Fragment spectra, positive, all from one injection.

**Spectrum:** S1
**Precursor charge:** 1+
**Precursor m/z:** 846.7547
    81.070 : 14 C6H9+
    83.086 : 6 C6H11+
    95.086 : 16 C7H11+
    109.101 : 9 C8H13+
    123.117 : 7 C9H15+
    135.117 : 5 C10H15+
    195.136 : 5
    211.205 : 6
    215.164 : 5 C12H23O3+
    237.221 : 4 C16H29O+
    239.095 : 5
    263.237 : 5 C18H31O+
    311.294 : 8 C20H39O2+
    313.274 : 5 C19H37O3+
    547.471 : 40 C35H63O4+
    549.488 : 100 C35H65O4+
    550.488 : 6
    573.487 : 48 C37H65O4+
    575.504 : 53 C37H67O4+
    576.506 : 5
    601.519 : 49 C39H69O4+
    639.257 : 5
Level 3: TG 50:3 | C53H96O6 | [M+NH4]+. Retention 3851 s.

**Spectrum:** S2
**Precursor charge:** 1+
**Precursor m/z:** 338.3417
    57.071 : 7 C4H9+
    69.071 : 14 C5H9+
    71.086 : 8 C5H11+
    81.070 : 18 C6H9+
    83.086 : 25 C6H11+
    85.102 : 7 C6H13+
    95.086 : 20 C7H11+
    97.102 : 29 C7H13+
    109.101 : 16 C8H13+
    111.081 : 8 C7H11O+
    111.117 : 19 C8H15+
    114.092 : 14 C6H12NO+
    121.101 : 10 C9H13+
    123.117 : 11 C9H15+
    125.133 : 8 C9H17+
    128.107 : 12 C7H14NO+
    135.117 : 19 C10H15+
    149.132 : 13 C11H17+
    163.148 : 9 C12H19+
    303.305 : 39 C22H39+ (H2O + NH3 lost)
    321.315 : 44 C22H41O+ (NH3 lost)
    338.342 : 100 C22H44NO+ (precursor)
C22H43NO, seen as [M+H]+: FA 22:1 amide. Retention 3900 s.

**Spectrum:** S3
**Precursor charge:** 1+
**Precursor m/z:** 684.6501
    60.045 : 42 C2H6NO+
    252.268 : 9
    264.269 : 33 C18H34N+
    265.253 : 15 C18H33O+
    282.279 : 100 C18H36NO+
    283.283 : 5
    300.290 : 36 C18H38NO2+
    384.385 : 8 C24H50NO2+
    391.306 : 4
    426.393 : 5
    630.617 : 4
    648.628 : 21
    666.639 : 70 C42H84NO4+ (H2O lost)
    667.642 : 10
Ion C42H86NO5+, likely [M+H]+ of C42H85NO5; structure open. Estimated probability 0.97. Retention 3925 s.

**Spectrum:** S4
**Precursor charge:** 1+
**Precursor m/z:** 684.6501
    60.045 : 49 C2H6NO+
    264.268 : 41 C18H34N+
    265.253 : 16 C18H33O+
    282.279 : 100 C18H36NO+
    283.282 : 5
    300.290 : 41 C18H38NO2+
    318.301 : 4 C18H40NO3+
    384.384 : 6 C24H50NO2+
    648.629 : 24 C42H82NO3+ (2 H2O lost)
    666.640 : 78 C42H84NO4+ (H2O lost)
    667.643 : 5
Ion C42H86NO5+, likely [M+H]+ of C42H85NO5; structure open. Estimated probability 0.96. Retention 3945 s.

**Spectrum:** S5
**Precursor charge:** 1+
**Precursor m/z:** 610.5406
    83.086 : 5 C6H11+
    95.086 : 8 C7H11+
    109.102 : 5 C8H13+
    239.237 : 5 C16H31O+
    263.236 : 8
    311.294 : 12 C20H39O2+
    313.274 : 43 C19H37O3+
    337.273 : 27 C21H37O3+
    575.503 : 100 C37H67O4+ (H2O + NH3 lost)
    576.507 : 10
DG 16:0_18:2, C37H68O5, [M+NH4]+; diacylglycerol by its class-specific fragments. Chain lengths come from the fragments; sn-positions and double-bond positions are open. Retention 3947 s.

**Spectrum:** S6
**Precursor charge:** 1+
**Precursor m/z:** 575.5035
    57.071 : 13 C4H9+
    67.055 : 20 C5H7+
    69.071 : 10 C5H9+
    71.086 : 18 C5H11+
    81.070 : 40 C6H9+
    83.086 : 24 C6H11+
    85.102 : 14 C6H13+
    95.086 : 48 C7H11+
    97.102 : 13 C7H13+
    107.086 : 7 C8H11+
    109.102 : 30 C8H13+
    121.101 : 11 C9H13+
    123.117 : 20 C9H15+
    135.117 : 7 C10H15+
    137.133 : 10 C10H17+
    163.148 : 6 C12H19+
    239.237 : 13 C16H31O+
    245.226 : 7 C18H29+
    263.237 : 17 C18H31O+
    299.110 : 34
    313.274 : 10 C19H37O3+
    575.503 : 100 C37H67O4+ (precursor)
Ion C37H67O4+, likely [M+H-H2O]+ of C37H68O5; structure open. Class: Glycerolipids. Estimated probability 0.94. Retention 3953 s.

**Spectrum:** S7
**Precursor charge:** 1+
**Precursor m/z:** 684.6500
    60.045 : 39 C2H6NO+
    252.269 : 8 C17H34N+
    264.268 : 39 C18H34N+
    265.253 : 18 C18H33O+
    282.279 : 100 C18H36NO+
    283.282 : 4
    300.290 : 40 C18H38NO2+
    318.300 : 7 C18H40NO3+
    384.383 : 9
    648.629 : 22 C42H82NO3+ (2 H2O lost)
    666.639 : 81 C42H84NO4+ (H2O lost)
    667.643 : 8
Ion C42H86NO5+, likely [M+H]+ of C42H85NO5; structure open. Estimated probability 0.97. Retention 3977 s.

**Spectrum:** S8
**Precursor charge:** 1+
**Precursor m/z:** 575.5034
    57.071 : 12 C4H9+
    67.055 : 20 C5H7+
    69.071 : 12 C5H9+
    71.086 : 15 C5H11+
    81.070 : 36 C6H9+
    83.086 : 17 C6H11+
    85.102 : 12 C6H13+
    93.070 : 9 C7H9+
    95.086 : 45 C7H11+
    97.102 : 11 C7H13+
    107.086 : 6 C8H11+
    109.102 : 30 C8H13+
    121.102 : 10 C9H13+
    123.117 : 19 C9H15+
    135.117 : 10 C10H15+
    137.132 : 13 C10H17+
    239.237 : 10 C16H31O+
    245.226 : 6 C18H29+
    263.237 : 22 C18H31O+
    299.110 : 8
    313.274 : 10 C19H37O3+
    575.503 : 100 C37H67O4+ (precursor)
Ion C37H67O4+, likely [M+H-H2O]+ of C37H68O5; structure open. Estimated probability 0.93. Retention 3985 s.

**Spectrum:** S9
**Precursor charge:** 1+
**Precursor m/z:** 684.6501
    60.045 : 40 C2H6NO+
    89.060 : 6
    133.086 : 6
    252.268 : 9 C17H34N+
    264.269 : 41 C18H34N+
    265.252 : 18 C18H33O+
    282.279 : 100 C18H36NO+
    283.283 : 7
    300.290 : 38 C18H38NO2+
    318.301 : 6 C18H40NO3+
    384.384 : 11 C24H50NO2+
    648.629 : 24 C42H82NO3+ (2 H2O lost)
    666.639 : 69 C42H84NO4+ (H2O lost)
    667.643 : 9
Ion C42H86NO5+, likely [M+H]+ of C42H85NO5; structure open. Estimated probability 0.97. Retention 3993 s.

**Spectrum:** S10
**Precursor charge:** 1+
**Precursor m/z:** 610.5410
    81.070 : 10 C6H9+
    95.086 : 9 C7H11+
    97.102 : 4 C7H13+
    109.101 : 6 C8H13+
    123.117 : 4 C9H15+
    239.237 : 6
    263.237 : 10
    311.294 : 4
    313.274 : 51 C19H37O3+
    337.273 : 31 C21H37O3+
    575.503 : 100 C37H67O4+ (H2O + NH3 lost)
    576.505 : 15
Head-group and chain ions give diacylglycerol: DG 16:0_18:2, C37H68O5, [M+NH4]+. Retention 3995 s.

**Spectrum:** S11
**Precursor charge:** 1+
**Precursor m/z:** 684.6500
    60.045 : 41 C2H6NO+
    89.060 : 12
    133.086 : 9
    252.269 : 8 C17H34N+
    264.268 : 36 C18H34N+
    265.253 : 15 C18H33O+
    282.279 : 100 C18H36NO+
    283.282 : 4
    300.290 : 38 C18H38NO2+
    318.300 : 5 C18H40NO3+
    384.383 : 8 C24H50NO2+
    630.616 : 6
    648.629 : 20 C42H82NO3+ (2 H2O lost)
    666.639 : 73 C42H84NO4+ (H2O lost)
    667.642 : 11
Ion C42H86NO5+, likely [M+H]+ of C42H85NO5; structure open. Estimated probability 0.99. Retention 4008 s.

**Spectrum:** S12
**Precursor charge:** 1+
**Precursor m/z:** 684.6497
    60.045 : 40 C2H6NO+
    89.060 : 4
    133.086 : 4
    252.269 : 8 C17H34N+
    264.268 : 40 C18H34N+
    265.252 : 15 C18H33O+
    282.279 : 100 C18H36NO+
    300.289 : 38 C18H38NO2+
    318.301 : 6 C18H40NO3+
    384.383 : 10 C24H50NO2+
    630.618 : 5 C42H80NO2+ (3 H2O lost)
    648.629 : 21 C42H82NO3+ (2 H2O lost)
    666.639 : 66 C42H84NO4+ (H2O lost)
    667.642 : 8
Ion C42H86NO5+, likely [M+H]+ of C42H85NO5; structure open. Estimated probability 0.97. Retention 4024 s.

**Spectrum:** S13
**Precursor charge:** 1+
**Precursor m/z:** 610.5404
    81.070 : 6 C6H9+
    95.086 : 8 C7H11+
    109.102 : 7 C8H13+
    123.117 : 4 C9H15+
    239.237 : 8 C16H31O+
    245.226 : 4 C18H29+
    263.236 : 7
    311.295 : 11 C20H39O2+
    313.274 : 48 C19H37O3+
    337.274 : 27 C21H37O3+
    575.503 : 100 C37H67O4+ (H2O + NH3 lost)
    576.506 : 12
[M+NH4]+ of DG 16:0_18:2, C37H68O5 (rule-based lipid annotation). Retention 4030 s.

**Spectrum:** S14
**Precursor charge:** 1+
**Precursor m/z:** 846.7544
    67.055 : 5 C5H7+
    81.071 : 16 C6H9+
    83.086 : 5 C6H11+
    95.086 : 9 C7H11+
    109.102 : 7 C8H13+
    123.117 : 6 C9H15+
    135.117 : 5 C10H15+
    211.205 : 5
    237.221 : 5 C16H29O+
    263.237 : 7 C18H31O+
    398.656 : 5
    547.473 : 54 C35H63O4+
    549.488 : 100 C35H65O4+
    550.796 : 5
    573.488 : 66 C37H65O4+
    575.504 : 59 C37H67O4+
    576.506 : 5
    601.518 : 40
    732.922 : 7
    732.996 : 5
    789.739 : 5
    793.498 : 5
[M+NH4]+ of TG 50:3, C53H96O6 (rule-based lipid annotation). Sum composition; the individual chains are not resolved. Retention 4032 s.

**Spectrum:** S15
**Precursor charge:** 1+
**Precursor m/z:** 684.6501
    60.045 : 41 C2H6NO+
    252.269 : 9 C17H34N+
    264.269 : 38 C18H34N+
    265.253 : 15 C18H33O+
    282.279 : 100 C18H36NO+
    300.290 : 42 C18H38NO2+
    318.300 : 6 C18H40NO3+
    384.384 : 8 C24H50NO2+
    648.628 : 20 C42H82NO3+ (2 H2O lost)
    666.639 : 67 C42H84NO4+ (H2O lost)
    667.643 : 8
Ion C42H86NO5+, likely [M+H]+ of C42H85NO5; structure open. Estimated probability 0.97. Retention 4040 s.

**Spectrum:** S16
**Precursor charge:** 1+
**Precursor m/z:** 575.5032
    57.071 : 14 C4H9+
    67.055 : 15 C5H7+
    69.071 : 13 C5H9+
    71.086 : 14 C5H11+
    81.070 : 36 C6H9+
    83.086 : 26 C6H11+
    85.102 : 13 C6H13+
    95.086 : 47 C7H11+
    97.102 : 12 C7H13+
    109.101 : 34 C8H13+
    121.101 : 14 C9H13+
    123.117 : 20 C9H15+
    135.117 : 11 C10H15+
    137.133 : 10 C10H17+
    149.132 : 7 C11H17+
    163.148 : 7 C12H19+
    239.237 : 14 C16H31O+
    245.226 : 7 C18H29+
    263.237 : 15 C18H31O+
    299.110 : 42
    313.274 : 7 C19H37O3+
    575.503 : 100 C37H67O4+ (precursor)
Ion C37H67O4+, likely [M+H-H2O]+ of C37H68O5; structure open. Class: Glycerolipids. Estimated probability 0.93. Retention 4055 s.

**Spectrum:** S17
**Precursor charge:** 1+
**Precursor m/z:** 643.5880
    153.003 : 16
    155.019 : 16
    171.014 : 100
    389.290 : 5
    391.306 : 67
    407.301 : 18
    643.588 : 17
No annotation. Retention 4063 s.

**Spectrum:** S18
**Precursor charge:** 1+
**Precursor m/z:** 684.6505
    60.045 : 46 C2H6NO+
    252.269 : 9 C17H34N+
    264.269 : 38 C18H34N+
    265.253 : 16 C18H33O+
    282.279 : 100 C18H36NO+
    283.282 : 4
    300.290 : 40 C18H38NO2+
    318.300 : 5 C18H40NO3+
    384.383 : 10 C24H50NO2+
    630.617 : 6 C42H80NO2+ (3 H2O lost)
    648.629 : 22 C42H82NO3+ (2 H2O lost)
    666.639 : 72 C42H84NO4+ (H2O lost)
    667.643 : 8
Ion C42H86NO5+, likely [M+H]+ of C42H85NO5; structure open. Estimated probability 0.98. Retention 4072 s.

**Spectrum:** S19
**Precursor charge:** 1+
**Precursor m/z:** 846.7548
    67.055 : 8 C5H7+
    81.071 : 14 C6H9+
    83.086 : 8 C6H11+
    95.086 : 17 C7H11+
    97.102 : 8 C7H13+
    109.101 : 12 C8H13+
    121.101 : 7 C9H13+
    123.117 : 10 C9H15+
    135.117 : 8 C10H15+
    184.074 : 10
    237.221 : 6 C16H29O+
    239.095 : 11
    263.237 : 11 C18H31O+
    265.253 : 7 C18H33O+
    311.295 : 7 C20H39O2+
    547.472 : 35 C35H63O4+
    549.488 : 100 C35H65O4+
    550.493 : 9
    573.488 : 49 C37H65O4+
    575.503 : 64 C37H67O4+
    577.518 : 7 C37H69O4+
    601.519 : 33 C39H69O4+
[M+NH4]+ of TG 50:3, C53H96O6 (rule-based lipid annotation). Retention 4076 s.

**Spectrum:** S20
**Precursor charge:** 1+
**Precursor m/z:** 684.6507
    60.045 : 36 C2H6NO+
    89.060 : 9
    133.086 : 6
    173.021 : 12
    252.268 : 10 C17H34N+
    264.269 : 38 C18H34N+
    265.253 : 14 C18H33O+
    282.279 : 100 C18H36NO+
    297.279 : 9 C19H37O2+
    300.290 : 38 C18H38NO2+
    318.300 : 6
    355.069 : 7
    359.028 : 13
    367.060 : 10
    384.384 : 10 C24H50NO2+
    429.089 : 8
    648.628 : 18 C42H82NO3+ (2 H2O lost)
    666.639 : 65 C42H84NO4+ (H2O lost)
    667.644 : 6
The ion is C42H86NO5+. Estimated probability 1.00. Retention 4088 s.

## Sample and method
Sample origin: Aspergillus nidulans
Instrument: Q Exactive
Preparation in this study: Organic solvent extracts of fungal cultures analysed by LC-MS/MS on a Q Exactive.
Extract: organic solvent extract
Genotype: rpdA knockdown
Strain: FGSC A4
Dataset: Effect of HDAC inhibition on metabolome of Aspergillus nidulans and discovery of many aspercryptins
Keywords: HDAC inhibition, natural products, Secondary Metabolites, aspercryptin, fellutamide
